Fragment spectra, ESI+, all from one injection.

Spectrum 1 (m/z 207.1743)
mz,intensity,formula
67.054,22,C5H7+
69.070,14,C5H9+
79.054,23,C6H7+
81.070,35,C6H9+
91.054,17,C7H7+
93.070,33,C7H9+
95.049,21,C6H7O+
95.086,26,C7H11+
105.070,16,C8H9+
115.964,20,
123.080,36,C8H11O+ loss of C6H12
133.101,15,C10H13+ loss of C4H10O
147.117,15,C11H15+ loss of C3H8O
207.174,100,precursor
Annotation?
Precursor ion composition C14H23O+; no structure assigned. RT = 185 s

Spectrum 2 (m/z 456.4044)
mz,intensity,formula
57.034,2,
57.070,2,
60.081,10,C3H10N+
85.028,100,C4H5O2+
144.102,2,
397.332,3,
456.405,54,precursor
Which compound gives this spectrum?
acylcarnitine; CAR 20:0; C27H53NO4; [M+H]+. RT = 185 s

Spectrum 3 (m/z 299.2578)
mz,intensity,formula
55.055,42,C4H7+
57.070,100,C4H9+
67.054,51,C5H7+
69.070,59,C5H9+
71.086,65,C5H11+
81.070,83,C6H9+
83.086,51,C6H11+
95.086,74,C7H11+
97.101,46,C7H13+
109.101,40,C8H13+
123.117,23,C9H15+
245.226,31,C18H29+ loss of 3 H2O
263.237,32,C18H31O+ loss of 2 H2O
299.257,53,precursor
What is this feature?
C18H35O3+; most likely C18H34O3 as [M+H]+. No structure assigned. Confidence 0.84. RT = 186 s.
Possible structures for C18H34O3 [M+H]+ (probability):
9-Oxooctadecanoic acid, CCCCCCCCCC(=O)CCCCCCCC(=O)O 46%
10-Oxooctadecanoic acid, CCCCCCCCC(=O)CCCCCCCCC(=O)O 5%
FA 18:1+1O, CCCCCCCCC1OC1CCCCCCCC(=O)O 4%
other 45%

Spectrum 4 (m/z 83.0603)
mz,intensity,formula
52.942,2,
55.055,17,
56.050,56,C3H6N+ loss of HCN
61.970,2,
83.060,100,precursor
Which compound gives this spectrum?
C4H7N2+; most likely C4H6N2 as [M+H]+. No structure assigned. Confidence 0.99. RT = 186 s.
Possible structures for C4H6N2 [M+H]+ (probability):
Fomepizole, Cc1cn[nH]c1 35%
4-methylimidazole, Cc1cnc[nH]1 9%
2-Methylimidazole, Cc1ncc[nH]1 8%
other 48%

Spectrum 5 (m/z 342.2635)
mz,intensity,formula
55.018,76,C3H3O+
55.055,42,C4H7+
67.054,37,C5H7+
81.070,43,C6H9+
91.054,22,C7H7+
93.070,22,C7H9+
95.086,27,C7H11+
97.101,21,C7H13+
125.096,100,C8H13O+
133.101,23,C10H13+
151.112,31,C10H15O+
275.201,48,C18H27O2+ loss of CH9NO2
293.211,22,C18H29O3+ loss of CH7NO
307.227,37,C19H31O3+ loss of H2O + NH3
Which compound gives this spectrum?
The ion is C19H36NO4+. Confidence 1.00. RT = 186 s

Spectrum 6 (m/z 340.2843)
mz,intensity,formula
55.055,10,C4H7+
60.045,22,C2H6NO+
67.054,8,C5H7+
69.070,14,C5H9+
81.070,10,C6H9+
83.086,10,C6H11+
95.086,10,C7H11+
97.101,7,C7H13+
109.101,7,C8H13+
142.159,8,C9H20N+
263.238,4,C18H31O+ loss of C2H7NO2
280.263,13,C18H34NO+ loss of C2H4O2
298.274,17,C18H36NO2+ loss of C2H2O
340.285,100,precursor
Which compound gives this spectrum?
C20H38NO3+; most likely C20H37NO3 as [M+H]+. No structure assigned. Confidence 0.79. RT = 187 s

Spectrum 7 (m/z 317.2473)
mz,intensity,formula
67.054,31,C5H7+
81.070,27,C6H9+
91.054,64,C7H7+
93.070,23,C7H9+
105.070,46,C8H9+
117.070,33,C9H9+
119.086,27,C9H11+
129.070,25,C10H9+
131.086,43,C10H11+
145.101,29,C11H13+
169.101,20,C13H13+
267.211,25,C20H27+ loss of CH6O2
285.221,41,C20H29O+ loss of CH4O
317.248,100,precursor
Identity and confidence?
The ion is C21H33O2+. Confidence 1.00. RT = 188 s

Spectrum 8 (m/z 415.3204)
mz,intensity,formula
69.070,20,C5H9+
81.070,43,C6H9+
93.070,18,C7H9+
95.086,42,C7H11+
105.070,24,C8H9+
107.086,24,C8H11+
109.101,20,C8H13+
119.086,100,C9H11+
145.101,29,C11H13+
193.195,24,C14H25+
351.305,17,C26H39+ loss of CH2O2 + H2O
369.315,27,C26H41O+ loss of CH2O2
379.299,36,C27H39O+ loss of 2 H2O
397.310,83,C27H41O2+ loss of H2O
Identity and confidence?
The ion is C27H43O3+. May be an in-source fragment. Confidence 0.97. RT = 188 s

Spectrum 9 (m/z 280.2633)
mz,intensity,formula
55.055,56,C4H7+
57.070,20,C4H9+
67.054,61,C5H7+
69.070,73,C5H9+
81.070,89,C6H9+
83.085,50,C6H11+
93.070,24,C7H9+
95.086,85,C7H11+
97.101,31,C7H13+
109.101,50,C8H13+
123.117,20,C9H15+
245.226,48,C18H29+ loss of H2O + NH3
263.237,81,C18H31O+ loss of NH3
280.263,100,precursor
Identity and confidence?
The ion is C18H34NO+. Class: Fatty Acyls. Confidence 1.00. RT = 188 s

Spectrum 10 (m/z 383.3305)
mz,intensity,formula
55.055,21,C4H7+
69.070,26,C5H9+
81.070,29,C6H9+
83.086,23,C6H11+
157.101,32,C12H13+
159.117,22,C12H15+
183.117,22,C14H15+
197.133,26,C15H17+
199.148,23,C15H19+
211.148,35,C16H19+
213.164,20,C16H21+
225.164,21,C17H21+
365.320,91,C27H41+ loss of H2O
383.331,100,precursor
Identity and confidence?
The ion is C27H43O+. Confidence 1.00. RT = 190 s

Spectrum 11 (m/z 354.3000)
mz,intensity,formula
55.055,19,C4H7+
67.054,32,C5H7+
69.070,26,C5H9+
71.086,15,C5H11+
79.054,26,C6H7+
81.070,35,C6H9+
93.070,22,C7H9+
95.086,23,C7H11+
179.143,13,C12H19O+
277.216,100,C18H29O2+ loss of C3H11NO
308.294,20,C20H38NO+ loss of CH2O2
309.242,47,C19H33O3+ loss of C2H7N
322.246,29,
354.301,92,precursor
Which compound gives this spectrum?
C21H40NO3+; most likely C21H36O3 as [M+NH4]+. No structure assigned. Confidence 0.72. RT = 191 s.
Possible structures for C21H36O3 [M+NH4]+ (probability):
CCCCCc1ccc(CCCCCCCCCCCC(=O)O)o1 (in silico) 7%
propan-2-yl 9-(5-pentylfuran-2-yl)nonanoate, CCCCCc1ccc(CCCCCCCCC(=O)OC(C)C)o1 7%
other 86%

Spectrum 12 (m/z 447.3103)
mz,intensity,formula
57.070,5,C4H9+
67.054,9,C5H7+
69.070,7,C5H9+
81.070,12,C6H9+
93.070,6,C7H9+
95.086,100,C7H11+
109.101,12,C8H13+
123.117,6,C9H15+
127.075,5,C7H11O2+
145.101,6,C11H13+
191.107,5,C12H15O2+
207.211,5,C15H27+
303.232,78,C20H31O2+
321.242,7,C20H33O3+
What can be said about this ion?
The ion is C27H43O5+. Confidence 0.96. RT = 191 s

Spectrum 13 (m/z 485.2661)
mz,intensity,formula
57.034,3,C3H5O+
57.070,11,C4H9+
71.086,6,C5H11+
81.070,4,C6H9+
83.085,3,C6H11+
85.028,23,C4H5O2+
85.101,3,C6H13+
86.032,4,
95.086,5,C7H11+
98.984,9,C2H4KO2+
155.010,5,C5H8KO3+
313.274,41,C19H37O3+
449.267,4,
485.266,100,precursor
What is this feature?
The ion is C27H42KO5+. Another ion of the same compound would help confirm this. Confidence 0.91. RT = 192 s

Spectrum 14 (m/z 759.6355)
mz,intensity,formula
60.081,6,C3H10N+
71.073,3,
86.096,29,C5H12N+
98.984,4,
104.107,2,
125.000,21,C2H6O4P+
184.073,100,C5H15NO4P+
Identity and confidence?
sphingomyelin; SM 38:1;O2; C43H87N2O6P; [M+H]+. RT = 193 s

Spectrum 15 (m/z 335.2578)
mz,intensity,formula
55.055,49,C4H7+
67.054,89,C5H7+
69.070,52,C5H9+
71.086,53,C5H11+
79.054,72,C6H7+
81.070,100,C6H9+
83.086,43,C6H11+
91.054,66,C7H7+
93.070,84,C7H9+
95.086,76,C7H11+
105.070,51,C8H9+
205.159,52,C14H21O+
303.232,65,C20H31O2+ loss of CH4O
335.254,71,
Annotation?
The ion is C21H35O3+. Confidence 1.00. RT = 194 s

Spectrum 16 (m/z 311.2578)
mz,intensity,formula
55.055,30,C4H7+
57.070,25,C4H9+
67.054,51,C5H7+
69.070,39,C5H9+
71.086,45,C5H11+
81.070,66,C6H9+
83.086,24,C6H11+
93.070,30,C7H9+
95.086,49,C7H11+
107.086,26,C8H11+
109.101,23,C8H13+
121.101,26,C9H13+
183.138,25,C11H19O2+
279.232,100,C18H31O2+ loss of CH4O
Which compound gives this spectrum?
The ion is C19H35O3+. Confidence 1.00. RT = 194 s

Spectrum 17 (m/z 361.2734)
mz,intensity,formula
67.054,69,C5H7+
69.070,65,C5H9+
71.086,42,C5H11+
79.054,74,C6H7+
81.070,66,C6H9+
91.054,100,C7H7+
93.070,65,C7H9+
95.086,48,C7H11+
105.070,62,C8H9+
111.080,39,C7H11O+
117.070,40,C9H9+
119.086,51,C9H11+
131.086,46,C10H11+
361.272,43,precursor
What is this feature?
The ion is C23H37O3+. Confidence 1.00. RT = 196 s

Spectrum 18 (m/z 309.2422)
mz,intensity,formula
55.055,24,C4H7+
67.054,56,C5H7+
69.070,24,C5H9+
71.086,36,C5H11+
79.054,33,C6H7+
81.034,23,C5H5O+
81.070,44,C6H9+
91.054,21,C7H7+
93.070,43,C7H9+
95.085,25,C7H11+
107.086,26,C8H11+
151.112,26,C10H15O+
179.143,26,C12H19O+
277.216,100,C18H29O2+ loss of CH4O
What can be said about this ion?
The ion is C19H33O3+. Class: Fatty Acyls. Confidence 1.00. RT = 198 s

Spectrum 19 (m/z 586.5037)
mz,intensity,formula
55.055,14,C4H7+
60.045,100,C2H6NO+
67.054,16,C5H7+
69.070,16,C5H9+
79.054,12,C6H7+
81.070,18,C6H9+
91.054,11,C7H7+
95.085,12,C7H11+
104.107,13,C5H14NO+
108.081,41,C7H10N+
278.247,28,C18H32NO+
314.269,17,C18H36NO3+
380.316,22,
568.493,11,C34H66NO5+ loss of H2O
What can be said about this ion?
Tentative composition C34H68NO6+. Confidence 0.69. RT = 198 s

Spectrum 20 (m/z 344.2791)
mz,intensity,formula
55.055,79,C4H7+
60.045,52,
67.054,96,C5H7+
69.070,63,C5H9+
71.086,69,C5H11+
79.054,58,C6H7+
81.070,100,C6H9+
93.070,74,C7H9+
95.086,56,C7H11+
97.101,73,C7H13+
107.086,58,C8H11+
125.096,63,C8H13O+
203.127,54,C10H19O4+
277.216,100,C18H29O2+ loss of CH9NO2
Which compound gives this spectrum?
The ion is C19H38NO4+. Confidence 1.00. RT = 199 s

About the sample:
Organism or sample type: Mus musculus
Acquired on: Q Exactive
Preparation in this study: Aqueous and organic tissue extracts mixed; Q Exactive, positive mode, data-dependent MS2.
Extract: aqueous and organic extracts mixed
Method: Q Exactive, positive mode, ddMS2
Material: oesophagus tissue
Data set: Mice GIMap Oesophagus Positive
MassIVE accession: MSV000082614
